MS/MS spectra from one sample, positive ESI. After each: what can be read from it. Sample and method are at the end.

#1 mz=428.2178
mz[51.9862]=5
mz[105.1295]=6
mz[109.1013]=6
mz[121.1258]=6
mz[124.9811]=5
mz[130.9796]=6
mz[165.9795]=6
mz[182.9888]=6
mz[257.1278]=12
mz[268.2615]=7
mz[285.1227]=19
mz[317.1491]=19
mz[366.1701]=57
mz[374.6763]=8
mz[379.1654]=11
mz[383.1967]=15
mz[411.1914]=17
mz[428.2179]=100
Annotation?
Ion formula C23H30N3O5+; adduct and structure open. Elutes at 5.5 min.
Peaks: 109.1013 = C8H13+; 366.1701 = C22H24NO4+ (loss of CH6N2O); 379.1654 = C22H23N2O4+ (loss of CH7NO); 383.1967 = C22H27N2O4+ (loss of CH3NO); 411.1914 = C23H27N2O5+ (loss of NH3); 428.2179 = C23H30N3O5+ (precursor)

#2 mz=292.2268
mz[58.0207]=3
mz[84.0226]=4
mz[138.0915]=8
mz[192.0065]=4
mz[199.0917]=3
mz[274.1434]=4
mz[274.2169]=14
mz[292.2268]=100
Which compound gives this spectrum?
Ion formula C18H30NO2+; adduct and structure open. Elutes at 5.5 min.
Chance of each structure for C18H29NO2 [M+H]+: N-[4-(2-hydroxyethyl)phenyl]decanamide, CCCCCCCCCC(=O)Nc1ccc(CCO)cc1 0.09; N-[2-(4-hydroxyphenyl)ethyl]decanamide, CCCCCCCCCC(=O)NCCc1ccc(O)cc1 0.07; other 0.84
Peaks: 138.0915 = C8H12NO+ (loss of C10H18O); 274.2169 = C18H28NO+ (loss of H2O); 292.2268 = C18H30NO2+ (precursor)

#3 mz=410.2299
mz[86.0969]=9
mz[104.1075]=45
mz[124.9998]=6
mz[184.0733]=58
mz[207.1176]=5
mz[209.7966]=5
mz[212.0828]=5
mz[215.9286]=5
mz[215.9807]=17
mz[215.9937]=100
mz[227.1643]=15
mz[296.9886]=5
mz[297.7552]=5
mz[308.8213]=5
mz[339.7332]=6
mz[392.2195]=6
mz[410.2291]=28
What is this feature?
LPC 10:1, C18H36NO7P, [M+H]+; lysophosphatidylcholine by its class-specific fragments. Elutes at 6.8 min.
Peaks: 86.0969 = C5H12N+; 104.1075 = C5H14NO+; 124.9998 = C2H6O4P+; 184.0733 = C5H15NO4P+; 207.1176 = C16H15+; 227.1643 = C13H23O3+ (loss of C5H14NO4P); 392.2195 = C18H35NO6P+ (loss of H2O); 410.2291 = C18H37NO7P+ (precursor)

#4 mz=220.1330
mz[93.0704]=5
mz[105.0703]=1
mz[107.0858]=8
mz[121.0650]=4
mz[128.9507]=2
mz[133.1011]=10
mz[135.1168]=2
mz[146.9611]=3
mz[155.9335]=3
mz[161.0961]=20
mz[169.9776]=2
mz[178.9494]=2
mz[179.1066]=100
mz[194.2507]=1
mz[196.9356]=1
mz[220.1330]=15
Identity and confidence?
Ion formula C13H18NO2+; adduct and structure open. Elutes at 7.3 min.
Peaks: 93.0704 = C7H9+ (loss of C6H9NO2); 107.0858 = C8H11+ (loss of C5H7NO2); 121.0650 = C8H9O+ (loss of C5H9NO); 133.1011 = C10H13+ (loss of C3H5NO2); 161.0961 = C11H13O+ (loss of C2H5NO); 179.1066 = C11H15O2+ (loss of C2H3N); 220.1330 = C13H18NO2+ (precursor)

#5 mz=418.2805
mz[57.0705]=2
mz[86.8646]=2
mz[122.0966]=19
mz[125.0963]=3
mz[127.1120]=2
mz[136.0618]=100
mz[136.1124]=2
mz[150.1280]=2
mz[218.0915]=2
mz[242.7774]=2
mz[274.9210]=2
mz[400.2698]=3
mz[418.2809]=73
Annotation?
Likely formula C22H35N5O3 ([M+H]+, ion C22H36N5O3+). Class: Imidazopyrimidines. Elutes at 7.5 min.
Chance of each structure for C22H35N5O3 [M+H]+: O=C(O)CCCCCCCCCCCCCCCC(=O)Nc1ncnc2nc[nH]c12 (in silico) 0.15; CCCCCCCCCCCC(=O)Nc1ncnc2c1ncn2C1CCC(CO)O1 0.05; other 0.80
Peaks: 122.0966 = C8H12N+; 136.0618 = C5H6N5+; 418.2809 = C22H36N5O3+ (precursor)

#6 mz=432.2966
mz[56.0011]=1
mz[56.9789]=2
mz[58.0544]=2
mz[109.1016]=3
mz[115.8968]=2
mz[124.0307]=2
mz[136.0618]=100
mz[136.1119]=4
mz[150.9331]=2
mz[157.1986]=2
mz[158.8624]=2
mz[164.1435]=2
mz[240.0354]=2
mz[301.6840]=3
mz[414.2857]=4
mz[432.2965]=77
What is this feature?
Likely formula C23H37N5O3 ([M+H]+, ion C23H38N5O3+). Class: Imidazopyrimidines. Elutes at 7.9 min.
Chance of each structure for C23H37N5O3 [M+H]+: O=C(O)CCCCCCCCCCCCCCCCC(=O)Nc1ncnc2nc[nH]c12 (in silico) 0.14; 9-(6-aminopurin-9-yl)-8-oxooctadecanoic acid, CCCCCCCCCC(C(=O)CCCCCCC(=O)O)n1cnc2c(N)ncnc21 0.04; 10-(6-aminopurin-9-yl)-8-oxooctadecanoic acid, CCCCCCCCC(CC(=O)CCCCCCC(=O)O)n1cnc2c(N)ncnc21 0.03; other 0.79
Peaks: 136.0618 = C5H6N5+; 432.2965 = C23H38N5O3+ (precursor)

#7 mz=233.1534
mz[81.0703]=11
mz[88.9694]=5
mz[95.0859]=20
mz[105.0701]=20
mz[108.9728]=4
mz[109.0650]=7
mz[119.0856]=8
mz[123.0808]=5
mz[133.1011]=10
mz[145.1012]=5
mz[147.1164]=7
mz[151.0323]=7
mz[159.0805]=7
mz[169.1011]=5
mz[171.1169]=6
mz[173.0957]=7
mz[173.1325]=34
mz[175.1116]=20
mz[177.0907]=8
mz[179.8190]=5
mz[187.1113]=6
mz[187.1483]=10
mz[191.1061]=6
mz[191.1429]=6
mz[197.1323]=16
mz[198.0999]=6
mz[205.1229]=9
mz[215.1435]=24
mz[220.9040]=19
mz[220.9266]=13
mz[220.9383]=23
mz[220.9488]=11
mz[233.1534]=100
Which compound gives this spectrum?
Ion formula C15H21O2+; adduct and structure open. Elutes at 8.1 min.
Peaks: 81.0703 = C6H9+ (loss of C9H12O2); 95.0859 = C7H11+ (loss of C8H10O2); 105.0701 = C8H9+ (loss of C7H12O2); 109.0650 = C7H9O+ (loss of C8H12O); 119.0856 = C9H11+ (loss of C6H10O2); 123.0808 = C8H11O+ (loss of C7H10O); 133.1011 = C10H13+ (loss of C5H8O2); 145.1012 = C11H13+ (loss of C4H8O2); 147.1164 = C11H15+ (loss of C4H6O2); 159.0805 = C11H11O+ (loss of C4H10O); 169.1011 = C13H13+ (loss of C2H8O2); 171.1169 = C13H15+ (loss of C2H6O2); 173.0957 = C12H13O+ (loss of C3H8O); 173.1325 = C13H17+ (loss of C2H4O2); 175.1116 = C12H15O+ (loss of C3H6O); 177.0907 = C11H13O2+ (loss of C4H8); 187.1113 = C13H15O+ (loss of C2H6O); 187.1483 = C14H19+ (loss of CH2O2); 191.1061 = C12H15O2+ (loss of C3H6); 191.1429 = C13H19O+ (loss of C2H2O); 197.1323 = C15H17+ (loss of 2 H2O); 205.1229 = C13H17O2+ (loss of C2H4); 215.1435 = C15H19O+ (loss of H2O); 233.1534 = C15H21O2+ (precursor)

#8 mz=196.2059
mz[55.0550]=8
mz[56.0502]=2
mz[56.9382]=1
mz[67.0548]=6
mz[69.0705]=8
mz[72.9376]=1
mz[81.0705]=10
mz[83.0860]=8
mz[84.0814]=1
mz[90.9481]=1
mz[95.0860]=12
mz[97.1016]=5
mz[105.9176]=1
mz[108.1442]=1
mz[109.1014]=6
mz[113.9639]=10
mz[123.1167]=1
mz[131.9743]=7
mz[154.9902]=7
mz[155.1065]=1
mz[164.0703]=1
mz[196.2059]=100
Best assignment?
Ion formula C13H26N+; adduct and structure open. Elutes at 8.4 min.
Peaks: 55.0550 = C4H7+ (loss of C9H19N); 56.0502 = C3H6N+ (loss of C10H20); 67.0548 = C5H7+ (loss of C8H19N); 69.0705 = C5H9+ (loss of C8H17N); 81.0705 = C6H9+ (loss of C7H17N); 83.0860 = C6H11+ (loss of C7H15N); 84.0814 = C5H10N+ (loss of C8H16); 95.0860 = C7H11+ (loss of C6H15N); 97.1016 = C7H13+ (loss of C6H13N); 109.1014 = C8H13+ (loss of C5H13N); 123.1167 = C9H15+ (loss of C4H11N); 196.2059 = C13H26N+ (precursor)

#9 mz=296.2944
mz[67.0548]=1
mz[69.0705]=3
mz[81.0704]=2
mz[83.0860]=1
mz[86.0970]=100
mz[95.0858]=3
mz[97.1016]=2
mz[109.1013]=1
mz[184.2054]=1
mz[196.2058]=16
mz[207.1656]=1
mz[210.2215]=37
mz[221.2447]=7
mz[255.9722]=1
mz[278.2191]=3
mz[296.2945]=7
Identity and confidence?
Likely formula C19H37NO ([M+H]+, ion C19H38NO+). Elutes at 8.5 min.
Peaks: 86.0970 = C5H12N+; 196.2058 = C13H26N+ (loss of C6H12O); 210.2215 = C14H28N+ (loss of C5H10O); 296.2945 = C19H38NO+ (precursor)

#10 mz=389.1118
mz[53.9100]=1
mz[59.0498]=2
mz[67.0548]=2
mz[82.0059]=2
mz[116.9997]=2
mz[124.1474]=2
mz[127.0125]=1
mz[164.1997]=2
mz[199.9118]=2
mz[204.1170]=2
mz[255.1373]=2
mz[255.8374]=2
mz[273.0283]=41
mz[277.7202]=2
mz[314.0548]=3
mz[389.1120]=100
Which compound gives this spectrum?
Likely formula C18H23O6P ([M+Na]+, ion C18H23NaO6P+). Class: Organic phosphoric acids and derivatives. Another ion of the same compound would help confirm this. Elutes at 8.5 min.
Peaks: 67.0548 = C5H7+; 273.0283 = C12H11NaO4P+ (loss of C6H12O2); 389.1120 = C18H23NaO6P+ (precursor)

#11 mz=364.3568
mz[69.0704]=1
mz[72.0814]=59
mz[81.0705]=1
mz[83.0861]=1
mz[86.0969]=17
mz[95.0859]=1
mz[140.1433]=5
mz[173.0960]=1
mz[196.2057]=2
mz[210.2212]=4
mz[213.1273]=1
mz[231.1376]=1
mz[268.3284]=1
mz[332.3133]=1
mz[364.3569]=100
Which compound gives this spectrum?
Ion formula C24H46NO+; adduct and structure open. Elutes at 9.0 min.
Chance of each structure for C24H47NO2 [M+H-H2O]+: 3-methyl-2-[[(Z)-octadec-9-enyl]amino]pentanoic acid, CCCCCCCCC=CCCCCCCCCNC(C(=O)O)C(C)CC 0.08; 4-methyl-2-[[(Z)-octadec-9-enyl]amino]pentanoic acid, CCCCCCCCC=CCCCCCCCCNC(CC(C)C)C(=O)O 0.05; other 0.87
Peaks: 72.0814 = C4H10N+; 86.0969 = C5H12N+; 140.1433 = C9H18N+; 210.2212 = C14H28N+ (loss of C10H18O); 364.3569 = C24H46NO+ (precursor)

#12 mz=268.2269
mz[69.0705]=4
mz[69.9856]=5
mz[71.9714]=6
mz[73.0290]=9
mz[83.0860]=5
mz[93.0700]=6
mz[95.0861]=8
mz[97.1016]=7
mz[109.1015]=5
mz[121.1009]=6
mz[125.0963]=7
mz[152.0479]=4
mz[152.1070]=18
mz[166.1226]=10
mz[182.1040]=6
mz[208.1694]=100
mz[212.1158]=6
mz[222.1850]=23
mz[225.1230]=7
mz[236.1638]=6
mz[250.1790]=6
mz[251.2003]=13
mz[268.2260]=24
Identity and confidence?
Ion formula C16H30NO2+; adduct and structure open. Elutes at 9.1 min.
Peaks: 73.0290 = C3H5O2+ (loss of C13H25N); 83.0860 = C6H11+ (loss of C10H19NO2); 93.0700 = C7H9+ (loss of C9H21NO2); 95.0861 = C7H11+ (loss of C9H19NO2); 97.1016 = C7H13+ (loss of C9H17NO2); 109.1015 = C8H13+ (loss of C8H17NO2); 121.1009 = C9H13+ (loss of C7H17NO2); 125.0963 = C8H13O+ (loss of C8H17NO); 152.1070 = C9H14NO+ (loss of C7H16O); 166.1226 = C10H16NO+ (loss of C6H14O); 208.1694 = C13H22NO+ (loss of C3H8O); 222.1850 = C14H24NO+ (loss of C2H6O); 251.2003 = C16H27O2+ (loss of NH3); 268.2260 = C16H30NO2+ (precursor)

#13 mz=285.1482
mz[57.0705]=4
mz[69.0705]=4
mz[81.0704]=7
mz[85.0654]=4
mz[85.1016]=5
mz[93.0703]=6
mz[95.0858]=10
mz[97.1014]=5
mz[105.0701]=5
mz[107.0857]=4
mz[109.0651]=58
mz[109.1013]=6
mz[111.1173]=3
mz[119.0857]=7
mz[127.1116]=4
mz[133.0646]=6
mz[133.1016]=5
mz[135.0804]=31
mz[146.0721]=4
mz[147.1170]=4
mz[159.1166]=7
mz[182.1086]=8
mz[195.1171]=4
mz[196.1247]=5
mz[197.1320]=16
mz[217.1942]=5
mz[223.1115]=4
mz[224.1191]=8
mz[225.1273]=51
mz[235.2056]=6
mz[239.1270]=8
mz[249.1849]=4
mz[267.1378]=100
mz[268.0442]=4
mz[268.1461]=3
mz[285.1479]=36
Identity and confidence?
Ion formula C18H21O3+; adduct and structure open. Elutes at 9.1 min.
Peaks: 57.0705 = C4H9+; 69.0705 = C5H9+; 81.0704 = C6H9+; 85.0654 = C5H9O+; 85.1016 = C6H13+; 93.0703 = C7H9+ (loss of C11H12O3); 95.0858 = C7H11+ (loss of C11H10O3); 97.1014 = C7H13+ (loss of C11H8O3); 105.0701 = C8H9+ (loss of C10H12O3); 109.0651 = C7H9O+ (loss of C11H12O2); 109.1013 = C8H13+ (loss of C10H8O3); 119.0857 = C9H11+ (loss of C9H10O3); 133.0646 = C9H9O+ (loss of C9H12O2); 133.1016 = C10H13+ (loss of C8H8O3); 135.0804 = C9H11O+ (loss of C9H10O2); 147.1170 = C11H15+ (loss of C7H6O3); 159.1166 = C12H15+ (loss of C6H6O3); 197.1320 = C15H17+ (loss of C3H4O3); 223.1115 = C16H15O+ (loss of C2H6O2); 225.1273 = C16H17O+ (loss of C2H4O2); 267.1378 = C18H19O2+ (loss of H2O); 285.1479 = C18H21O3+ (precursor)

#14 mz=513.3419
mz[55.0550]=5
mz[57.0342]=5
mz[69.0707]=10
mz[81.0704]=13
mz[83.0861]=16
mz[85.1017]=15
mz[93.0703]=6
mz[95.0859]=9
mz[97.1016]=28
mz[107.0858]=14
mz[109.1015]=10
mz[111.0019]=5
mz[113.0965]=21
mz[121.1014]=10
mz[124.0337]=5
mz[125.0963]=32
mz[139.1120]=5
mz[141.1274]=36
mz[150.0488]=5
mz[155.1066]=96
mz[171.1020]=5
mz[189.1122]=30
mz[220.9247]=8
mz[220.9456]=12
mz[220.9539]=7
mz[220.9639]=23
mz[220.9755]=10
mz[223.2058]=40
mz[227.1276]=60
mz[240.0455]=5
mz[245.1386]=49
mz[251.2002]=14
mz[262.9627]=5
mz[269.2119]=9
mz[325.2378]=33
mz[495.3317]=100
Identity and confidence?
Best formula C28H48O8 as [M+H]+; not identified further. Elutes at 9.3 min.
Peaks: 55.0550 = C4H7+; 57.0342 = C3H5O+; 69.0707 = C5H9+; 81.0704 = C6H9+; 83.0861 = C6H11+; 85.1017 = C6H13+; 93.0703 = C7H9+; 95.0859 = C7H11+; 97.1016 = C7H13+; 107.0858 = C8H11+; 109.1015 = C8H13+; 113.0965 = C7H13O+; 121.1014 = C9H13+; 125.0963 = C8H13O+; 139.1120 = C9H15O+; 141.1274 = C9H17O+; 155.1066 = C9H15O2+; 171.1020 = C9H15O3+; 189.1122 = C9H17O4+; 223.2058 = C15H27O+; 227.1276 = C12H19O4+; 245.1386 = C12H21O5+; 251.2002 = C16H27O2+; 269.2119 = C16H29O3+; 325.2378 = C19H33O4+ (loss of C9H16O4); 495.3317 = C28H47O7+ (loss of H2O)

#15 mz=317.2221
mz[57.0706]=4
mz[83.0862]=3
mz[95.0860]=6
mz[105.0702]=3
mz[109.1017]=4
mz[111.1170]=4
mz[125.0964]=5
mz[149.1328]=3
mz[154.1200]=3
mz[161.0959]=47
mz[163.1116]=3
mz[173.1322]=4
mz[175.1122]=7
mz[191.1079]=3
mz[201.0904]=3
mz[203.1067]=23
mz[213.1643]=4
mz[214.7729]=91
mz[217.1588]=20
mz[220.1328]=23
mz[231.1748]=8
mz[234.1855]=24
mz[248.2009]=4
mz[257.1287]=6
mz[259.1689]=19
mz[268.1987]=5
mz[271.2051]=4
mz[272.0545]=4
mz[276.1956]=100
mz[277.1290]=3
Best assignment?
Ion formula C19H29N2O2+; adduct and structure open. Another ion of the same compound would help confirm this. Elutes at 9.4 min.
Peaks: 57.0706 = C4H9+; 95.0860 = C7H11+; 125.0964 = C8H13O+ (loss of C11H16N2O); 161.0959 = C11H13O+ (loss of C8H16N2O); 175.1122 = C12H15O+ (loss of C7H14N2O); 203.1067 = C13H15O2+ (loss of C6H14N2); 213.1643 = C16H21+ (loss of C3H8N2O2); 217.1588 = C15H21O+ (loss of C4H8N2O); 220.1328 = C13H18NO2+ (loss of C6H11N); 231.1748 = C16H23O+ (loss of C3H6N2O); 234.1855 = C15H24NO+ (loss of C4H5NO); 259.1689 = C17H23O2+ (loss of C2H6N2); 276.1956 = C17H26NO2+ (loss of C2H3N)

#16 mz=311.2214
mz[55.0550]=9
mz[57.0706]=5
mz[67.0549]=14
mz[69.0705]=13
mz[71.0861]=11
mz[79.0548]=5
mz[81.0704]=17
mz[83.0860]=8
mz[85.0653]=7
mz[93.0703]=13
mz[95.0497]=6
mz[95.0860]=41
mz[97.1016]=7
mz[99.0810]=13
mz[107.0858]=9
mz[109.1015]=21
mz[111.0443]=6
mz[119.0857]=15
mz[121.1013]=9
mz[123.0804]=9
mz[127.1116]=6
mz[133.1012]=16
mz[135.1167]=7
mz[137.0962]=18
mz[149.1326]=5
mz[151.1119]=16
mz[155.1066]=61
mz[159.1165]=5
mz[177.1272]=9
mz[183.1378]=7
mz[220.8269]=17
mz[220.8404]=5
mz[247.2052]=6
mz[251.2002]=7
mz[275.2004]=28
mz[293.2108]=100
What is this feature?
Level 3: related to the [M+H-H2O]+ ion of 8-hydroxy-8-(3-octyloxiran-2-yl)octanoic acid, CCCCCCCCC1OC1C(O)CCCCCCC(=O)O, with +O -H2 (+13.9793 Da). (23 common, 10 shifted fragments) That gives C18H31O4+. Treat the relationship as a lead only. Elutes at 9.4 min.
Peaks: 55.0550 = C4H7+; 57.0706 = C4H9+; 67.0549 = C5H7+; 69.0705 = C5H9+; 71.0861 = C5H11+; 79.0548 = C6H7+; 81.0704 = C6H9+; 83.0860 = C6H11+; 85.0653 = C5H9O+; 93.0703 = C7H9+; 95.0497 = C6H7O+; 95.0860 = C7H11+; 97.1016 = C7H13+; 99.0810 = C6H11O+; 107.0858 = C8H11+; 109.1015 = C8H13+; 111.0443 = C6H7O2+; 119.0857 = C9H11+ (loss of C9H20O4); 121.1013 = C9H13+ (loss of C9H18O4); 123.0804 = C8H11O+ (loss of C10H20O3); 135.1167 = C10H15+ (loss of C8H16O4); 137.0962 = C9H13O+ (loss of C9H18O3); 149.1326 = C11H17+ (loss of C7H14O4); 151.1119 = C10H15O+ (loss of C8H16O3); 155.1066 = C9H15O2+ (loss of C9H16O2); 159.1165 = C12H15+ (loss of C6H16O4); 183.1378 = C11H19O2+ (loss of C7H12O2); 247.2052 = C17H27O+ (loss of CH2O2 + H2O); 275.2004 = C18H27O2+ (loss of 2 H2O); 293.2108 = C18H29O3+ (loss of H2O)

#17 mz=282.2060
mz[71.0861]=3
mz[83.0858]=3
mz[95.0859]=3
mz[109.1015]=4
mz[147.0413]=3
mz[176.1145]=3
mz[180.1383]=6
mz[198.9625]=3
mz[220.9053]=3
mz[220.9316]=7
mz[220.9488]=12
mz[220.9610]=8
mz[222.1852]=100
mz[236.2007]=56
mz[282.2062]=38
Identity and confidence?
Ion formula C16H28NO3+; adduct and structure open. Elutes at 9.4 min.
Peaks: 180.1383 = C11H18NO+ (loss of C5H10O2); 222.1852 = C14H24NO+ (loss of C2H4O2); 236.2007 = C15H26NO+ (loss of CH2O2); 282.2062 = C16H28NO3+ (precursor)

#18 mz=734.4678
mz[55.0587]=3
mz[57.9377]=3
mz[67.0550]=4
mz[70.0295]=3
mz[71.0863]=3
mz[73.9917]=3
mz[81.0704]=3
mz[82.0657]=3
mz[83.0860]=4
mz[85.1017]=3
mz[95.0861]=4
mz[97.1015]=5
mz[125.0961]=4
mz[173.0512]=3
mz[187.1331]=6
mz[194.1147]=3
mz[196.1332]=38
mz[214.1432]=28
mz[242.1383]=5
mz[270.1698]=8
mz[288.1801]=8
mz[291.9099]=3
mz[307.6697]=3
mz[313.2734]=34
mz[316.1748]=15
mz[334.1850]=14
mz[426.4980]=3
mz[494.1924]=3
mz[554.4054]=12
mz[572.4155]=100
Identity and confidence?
Likely formula C37H67NO13 ([M+H]+, ion C37H68NO13+). Elutes at 9.6 min.
Peaks: 67.0550 = C5H7+; 95.0861 = C7H11+; 97.1015 = C7H13+; 125.0961 = C8H13O+; 187.1331 = C10H19O3+; 196.1332 = C11H18NO2+; 214.1432 = C11H20NO3+; 242.1383 = C12H20NO4+; 270.1698 = C14H24NO4+; 313.2734 = C19H37O3+; 554.4054 = C31H56NO7+ (loss of C6H12O6); 572.4155 = C31H58NO8+ (loss of C6H10O5)

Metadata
Source given for the study: environmental samples
This injection: material: algae extract; extract: PPL solid-phase extraction; method: laboratory 8
Data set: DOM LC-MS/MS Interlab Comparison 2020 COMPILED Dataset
